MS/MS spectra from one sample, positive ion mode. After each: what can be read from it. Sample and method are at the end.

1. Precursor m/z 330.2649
330.2644 = 2554 <precursor>; 298.1310 = 490; 271.1909 = 1736 <C15H27O4+ (loss of C3H9N)>; 269.1284 = 380; 268.1219 = 631; 245.1178 = 314; 238.1103 = 873; 227.1190 = 260; 209.1058 = 209; 208.1001 = 649; 187.1691 = 244; 169.1589 = 672 <C11H21O+>; 144.1018 = 1223 <C7H14NO2+>; 127.0388 = 450 <C6H7O3+>; 109.0277 = 301; 86.0311 = 459; 85.1007 = 284; 85.0277 = 10000 <C4H5O2+>
Lipid: CAR 11:0 (C18H35NO4, [M+H]+). RT = 303 s

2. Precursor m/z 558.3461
535.2256 = 1213; 534.2203 = 6187; 516.2096 = 2476; 506.3172 = 1941; 505.3174 = 3918; 504.3117 = 10000; 503.3035 = 2335; 502.3003 = 6973; 380.3064 = 1240; 379.3002 = 2976 <C27H39O+>; 281.2292 = 1868 <C18H33S+>; 255.2081 = 1126; 253.1965 = 2395 <C19H25+>; 250.1133 = 1116; 227.1795 = 1567 <C17H23+>; 199.1508 = 1156 <C12H23S+>; 145.1031 = 2352; 126.0214 = 1925 <C2H8NO3S+>
Ion C29H52NO7S+, likely [M+H]+ of C29H51NO7S; structure open. Class: Steroids and steroid derivatives. Estimated probability 0.90. RT = 305 s.
Ranked candidates for C29H51NO7S [M+H]+: CC(CCCC(C)C1CCC2C3C(O)CC4CC(O)CCC4(C)C3CC(O)C12C)C(=O)NCCS(=O)(=O)O (0.46); CC(CCCC(C)C1CCC2C3C(O)CC4CC(O)CC(O)C4(C)C3CCC12C)C(=O)NCCS(=O)(=O)O (0.05); other (0.49)

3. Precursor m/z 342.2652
342.2643 = 2712 <precursor>; 284.1942 = 250; 283.1914 = 2019 <C16H27O4+ (loss of C3H9N)>; 241.2360 = 443; 240.2325 = 2205 <C15H30NO+>; 199.1704 = 418 <C12H23O2+>; 181.1598 = 901 <C12H21O+>; 163.1475 = 266; 157.0500 = 1444 <C7H9O4+>; 144.1022 = 1197 <C7H14NO2+>; 97.0999 = 297; 86.0306 = 374; 85.0275 = 10000 <C4H5O2+>
Fragments are those of a acylcarnitine. Mass fits CAR 12:1, C19H35NO4, as [M+H]+. RT = 309 s

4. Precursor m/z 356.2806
356.2803 = 5386 <precursor>; 298.2097 = 216; 297.2061 = 1699 <C17H29O4+ (loss of C3H9N)>; 195.1753 = 226; 177.1643 = 327; 144.1017 = 1472 <C7H14NO2+>; 97.1003 = 260; 86.0304 = 418; 85.0275 = 10000 <C4H5O2+>
[M+H]+ of CAR 13:1, C20H37NO4 (rule-based lipid annotation). The chain is known only by its carbons and double bonds. RT = 325 s

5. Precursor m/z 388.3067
388.3071 = 8394 <precursor>; 386.2905 = 296; 329.2299 = 212; 311.2220 = 843 <C18H31O4+ (loss of C3H11NO)>; 209.1930 = 466; 204.1294 = 217; 191.1780 = 207; 165.1654 = 204; 162.1148 = 298; 145.0496 = 1129 <C6H9O4+>; 144.1017 = 1699 <C7H14NO2+>; 135.1165 = 204; 133.0990 = 283; 121.1012 = 204; 107.0844 = 270; 97.1006 = 262; 95.0834 = 238; 85.0277 = 10000 <C4H5O2+>
acylcarnitine; CAR 14:0;O; C21H41NO5; [M+H]+. Only the carbons, unsaturation and extra oxygens of the chain are known. RT = 329 s

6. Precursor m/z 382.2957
382.2961 = 10000 <precursor>; 267.1584 = 553 <C15H23O4+>; 255.1598 = 1445 <C14H23O4+>; 241.1446 = 653 <C13H21O4+>; 203.1813 = 611; 177.1624 = 544; 171.0674 = 683; 153.1267 = 974 <C10H17O+>; 151.1115 = 621 <C10H15O+>; 144.1019 = 2905 <C7H14NO2+>; 123.1160 = 1768 <C9H15+>; 121.1008 = 876 <C9H13+>; 110.1054 = 659; 109.1007 = 2959 <C8H13+>; 95.0846 = 624 <C7H11+>; 85.0275 = 8315 <C4H5O2+>; 81.0682 = 630; 69.0686 = 978
Composition C22H40NO4+; not identified further. Estimated probability 1.00. RT = 330 s

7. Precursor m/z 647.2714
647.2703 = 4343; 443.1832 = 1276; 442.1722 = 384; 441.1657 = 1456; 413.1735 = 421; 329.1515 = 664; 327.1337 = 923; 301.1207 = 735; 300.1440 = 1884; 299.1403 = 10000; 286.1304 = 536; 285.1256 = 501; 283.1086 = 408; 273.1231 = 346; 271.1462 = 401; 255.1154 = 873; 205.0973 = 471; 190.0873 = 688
Unassigned. RT = 335 s

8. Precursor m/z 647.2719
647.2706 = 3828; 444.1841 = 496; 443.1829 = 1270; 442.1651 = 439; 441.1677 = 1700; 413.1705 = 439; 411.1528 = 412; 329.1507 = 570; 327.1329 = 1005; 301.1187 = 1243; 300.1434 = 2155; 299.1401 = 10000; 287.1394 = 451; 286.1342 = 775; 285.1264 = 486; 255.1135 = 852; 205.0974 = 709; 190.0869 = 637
Unassigned. RT = 337 s

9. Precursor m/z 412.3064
412.3065 = 10000 <precursor>; 251.2027 = 595; 209.1900 = 1338 <C14H25O+>; 191.1809 = 3765 <C14H23+>; 149.1335 = 769 <C11H17+>; 145.0508 = 690; 144.1010 = 1672 <C7H14NO2+>; 137.1327 = 806 <C10H17+>; 135.1170 = 3206 <C10H15+>; 122.1038 = 732; 121.1012 = 3445 <C9H13+>; 109.1008 = 1962 <C8H13+>; 95.0851 = 1470 <C7H11+>; 93.0694 = 1365 <C7H9+>; 85.0275 = 4502 <C4H5O2+>; 83.0844 = 648; 81.0683 = 903; 79.0540 = 695 <C6H7+>
Fragments are those of a acylcarnitine. Mass fits CAR 16:2;O, C23H41NO5, as [M+H]+. RT = 340 s

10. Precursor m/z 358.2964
358.2959 = 4119 <precursor>; 300.2271 = 303; 299.2225 = 1595 <C17H31O4+ (loss of C3H9N)>; 215.2009 = 269; 197.1908 = 811 <C13H25O+>; 144.1020 = 1266 <C7H14NO2+>; 86.0309 = 446; 85.0276 = 10000 <C4H5O2+>
CAR 13:0, C20H39NO4, [M+H]+; acylcarnitine by its class-specific fragments. Branching and the place of the chain on the backbone are not determined. RT = 342 s

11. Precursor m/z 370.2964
370.2936 = 5532 <precursor>; 313.2399 = 693; 311.2235 = 1578 <C18H31O4+ (loss of C3H9N)>; 283.2635 = 373; 269.2690 = 1404; 268.2650 = 10000 <C17H34NO+>; 191.1833 = 818; 144.1010 = 1637 <C7H14NO2+>; 121.1023 = 454 <C9H13+>; 95.0837 = 792; 86.0303 = 594; 85.0274 = 9692; 83.0844 = 391
[M+H]+ of CAR 14:1, C21H39NO4 (rule-based lipid annotation). RT = 347 s

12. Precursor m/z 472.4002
472.4005 = 10000 <precursor>; 470.3838 = 345; 456.2455 = 437; 395.3161 = 415 <C24H43O4+ (loss of C3H11NO)>; 339.2554 = 532; 325.2369 = 524; 304.2609 = 367; 297.2092 = 505; 283.1883 = 427; 269.1721 = 493; 255.1599 = 653 <C14H23O4+>; 163.1486 = 328 <C12H19+>; 153.1252 = 534; 149.1342 = 381; 144.1033 = 850; 109.0996 = 308; 97.0998 = 519; 85.0273 = 3955
acylcarnitine; CAR 20:0;O; C27H53NO5; [M+H]+. RT = 353 s

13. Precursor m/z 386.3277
386.3273 = 6328 <precursor>; 328.2598 = 699; 327.2531 = 2466 <C19H35O4+ (loss of C3H9N)>; 243.2288 = 243; 207.2117 = 220; 154.9326 = 448; 151.1472 = 343; 144.1029 = 1181 <C7H14NO2+>; 137.1344 = 205; 136.9216 = 603; 109.0978 = 265; 95.0827 = 346; 86.0310 = 648; 85.0273 = 10000; 81.0690 = 281
CAR 15:0, C22H43NO4, [M+H]+; acylcarnitine by its class-specific fragments. RT = 368 s

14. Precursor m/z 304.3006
304.3012 = 8218 <precursor>; 213.2428 = 2208; 212.2383 = 10000 <C14H30N+ (loss of C7H8)>; 130.9988 = 453; 92.0572 = 587; 91.0535 = 8101 <C7H7+>
Benzododecinium, CCCCCCCCCCCC[N+](C)(C)Cc1ccccc1 or a close isomer (C21H38N, [M]+). Estimated probability 0.97. RT = 373 s.
Ranked candidates for C21H38N [M]+: Benzododecinium, CCCCCCCCCCCC[N+](C)(C)Cc1ccccc1 (0.97); other (0.03)

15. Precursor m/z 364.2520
151.1463 = 625; 137.1322 = 483; 128.0161 = 937 <C5H6NOS+>; 127.0245 = 790; 126.0223 = 10000 <C2H8NO3S+>; 123.1183 = 1137; 111.1160 = 477; 109.1003 = 2399 <C8H13+>; 108.0110 = 825 <C2H6NO2S+>; 95.0847 = 2893 <C7H11+>; 83.0851 = 1313 <C6H11+>; 81.0681 = 872; 79.0521 = 554
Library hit: Tau-C16:0; C18H37NO4S; [M+H]+; CCCCCCCCCCCCCCCC(=O)NCCS(=O)(=O)O. Chain isomers are possible. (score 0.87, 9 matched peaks). RT = 391 s

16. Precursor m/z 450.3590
450.3577 = 10000 <precursor>; 408.2143 = 365; 189.1655 = 298; 171.0657 = 481 <C8H11O4+>; 151.1109 = 361 <C10H15O+>; 147.1185 = 376; 144.1016 = 1488 <C7H14NO2+>; 137.1334 = 581 <C10H17+>; 135.1158 = 439; 123.1180 = 748 <C9H15+>; 110.1021 = 352; 109.1004 = 1676 <C8H13+>; 105.0700 = 323 <C8H9+>; 95.0843 = 1421; 93.0681 = 363; 85.0277 = 2225 <C4H5O2+>; 81.0689 = 1550 <C6H9+>; 69.0688 = 693
Composition C27H48NO4+; not identified further. Class: Prenol lipids. Estimated probability 1.00. RT = 394 s

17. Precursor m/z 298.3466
298.3470 = 10000 <precursor>; 187.2260 = 338; 186.2212 = 1375 <C12H28N+>; 184.2061 = 233 <C12H26N+>; 158.1905 = 1224 <C10H24N+>; 156.1764 = 213; 95.0855 = 224
Composition C20H44N+; not identified further. Estimated probability 1.00. RT = 398 s

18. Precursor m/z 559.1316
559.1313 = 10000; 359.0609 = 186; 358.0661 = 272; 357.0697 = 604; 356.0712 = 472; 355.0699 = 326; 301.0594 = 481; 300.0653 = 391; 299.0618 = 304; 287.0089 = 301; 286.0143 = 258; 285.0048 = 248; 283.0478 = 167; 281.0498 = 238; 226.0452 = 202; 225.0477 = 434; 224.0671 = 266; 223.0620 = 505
Unassigned. RT = 504 s

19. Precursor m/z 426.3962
409.3912 = 488; 408.3833 = 1329 <C26H50NO2+ (loss of H2O)>; 381.3930 = 865; 380.3885 = 3059 <C25H50NO+ (loss of CH2O2)>; 310.3088 = 615 <C20H40NO+>; 243.2910 = 1643; 242.2847 = 10000 <C16H36N+>; 240.2702 = 1700 <C16H34N+>; 185.1397 = 691; 184.1351 = 3789; 167.1269 = 743; 166.1236 = 5762 <C10H16NO+>; 139.1185 = 534; 138.1273 = 5527 <C9H16N+>; 121.1005 = 1120 <C9H13+>; 115.9635 = 621; 93.0705 = 447 <C7H9+>; 85.1001 = 685
Ion C26H52NO3+, likely [M+H]+ of C26H51NO3; structure open. Class: Fatty Acyls. Estimated probability 0.99. RT = 519 s.
Ranked candidates for C26H51NO3 [M+H]+: CCCCCCCCCCCCCCCCNC(=O)CCCCCCCCC(=O)O (in silico) (0.18); other (0.82)

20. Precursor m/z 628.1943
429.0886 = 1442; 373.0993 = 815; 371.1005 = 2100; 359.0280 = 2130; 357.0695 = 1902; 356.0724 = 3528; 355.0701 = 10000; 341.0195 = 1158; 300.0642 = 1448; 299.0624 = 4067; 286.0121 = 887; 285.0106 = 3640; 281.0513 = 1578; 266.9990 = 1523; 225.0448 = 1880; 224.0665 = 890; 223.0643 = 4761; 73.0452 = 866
Not annotated. RT = 539 s

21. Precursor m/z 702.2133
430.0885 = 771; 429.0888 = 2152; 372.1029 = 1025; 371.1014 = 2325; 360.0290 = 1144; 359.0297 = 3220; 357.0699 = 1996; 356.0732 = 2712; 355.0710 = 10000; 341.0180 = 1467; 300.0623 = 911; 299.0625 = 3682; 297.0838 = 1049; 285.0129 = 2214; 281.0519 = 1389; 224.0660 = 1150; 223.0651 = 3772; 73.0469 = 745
No annotation. RT = 568 s

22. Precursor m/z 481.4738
327.3352 = 504 <C20H43N2O+>; 310.3142 = 934; 299.3103 = 699; 283.2868 = 1758; 282.2802 = 10000 <C18H36NO+>; 281.2952 = 2108 <C18H37N2+>; 254.2486 = 647 <C16H32NO+>; 228.2282 = 693; 227.2201 = 1902; 226.2184 = 8940; 225.2334 = 2200 <C14H29N2+>; 225.0489 = 515; 199.1950 = 544; 198.1861 = 2142 <C12H24NO+>
Ion C30H61N2O2+, likely [M+H]+ of C30H60N2O2; structure open. Estimated probability 0.97. RT = 599 s.
Ranked candidates for C30H60N2O2 [M+H]+: CCCCCCCCCCCCCCCC(=O)NCCNC(=O)CCCCCCCCCCC (in silico) (0.18); other (0.82)

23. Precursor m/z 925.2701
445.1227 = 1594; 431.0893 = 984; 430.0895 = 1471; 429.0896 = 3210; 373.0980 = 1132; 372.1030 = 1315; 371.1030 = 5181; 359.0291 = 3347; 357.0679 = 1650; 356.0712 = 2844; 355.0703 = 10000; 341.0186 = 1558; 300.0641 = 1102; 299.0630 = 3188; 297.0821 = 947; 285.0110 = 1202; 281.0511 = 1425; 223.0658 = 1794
No confident match or formula. RT = 650 s

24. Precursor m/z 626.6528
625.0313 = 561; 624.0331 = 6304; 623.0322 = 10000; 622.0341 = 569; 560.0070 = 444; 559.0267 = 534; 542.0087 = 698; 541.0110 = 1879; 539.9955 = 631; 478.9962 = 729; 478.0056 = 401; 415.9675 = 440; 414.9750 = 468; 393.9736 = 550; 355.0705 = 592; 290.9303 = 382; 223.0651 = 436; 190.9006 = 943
Unknown. RT = 668 s

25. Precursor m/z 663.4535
663.4534 = 1241 <precursor>; 609.3981 = 262; 608.3950 = 1151; 607.3904 = 2703 <C38H56O4P+ (loss of C4H8)>; 553.3292 = 496; 552.3336 = 1832; 551.3290 = 5825 <C34H48O4P+>; 497.2762 = 366; 496.2701 = 3237; 495.2670 = 10000 <C30H40O4P+>; 441.2087 = 216; 440.2079 = 815; 439.2040 = 3271 <C26H32O4P+>; 383.1417 = 736 <C22H24O4P+>; 311.2951 = 214
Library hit: Tris(2,4-di-tert-butylphenyl)phosphate; C42H63O4P; [M+H]+; CC(C)(C)c1ccc(OP(=O)(Oc2ccc(C(C)(C)C)cc2C(C)(C)C)Oc2ccc(C(C)(C)C)cc2C(C)(C)C)c(C(C)(C)C)c1. Compound class: Organic acids and derivatives > Organic phosphoric acids and derivatives. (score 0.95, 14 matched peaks). RT = 675 s

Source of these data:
Organism: Acinonyx jubatus
MS platform: maXis
Preparation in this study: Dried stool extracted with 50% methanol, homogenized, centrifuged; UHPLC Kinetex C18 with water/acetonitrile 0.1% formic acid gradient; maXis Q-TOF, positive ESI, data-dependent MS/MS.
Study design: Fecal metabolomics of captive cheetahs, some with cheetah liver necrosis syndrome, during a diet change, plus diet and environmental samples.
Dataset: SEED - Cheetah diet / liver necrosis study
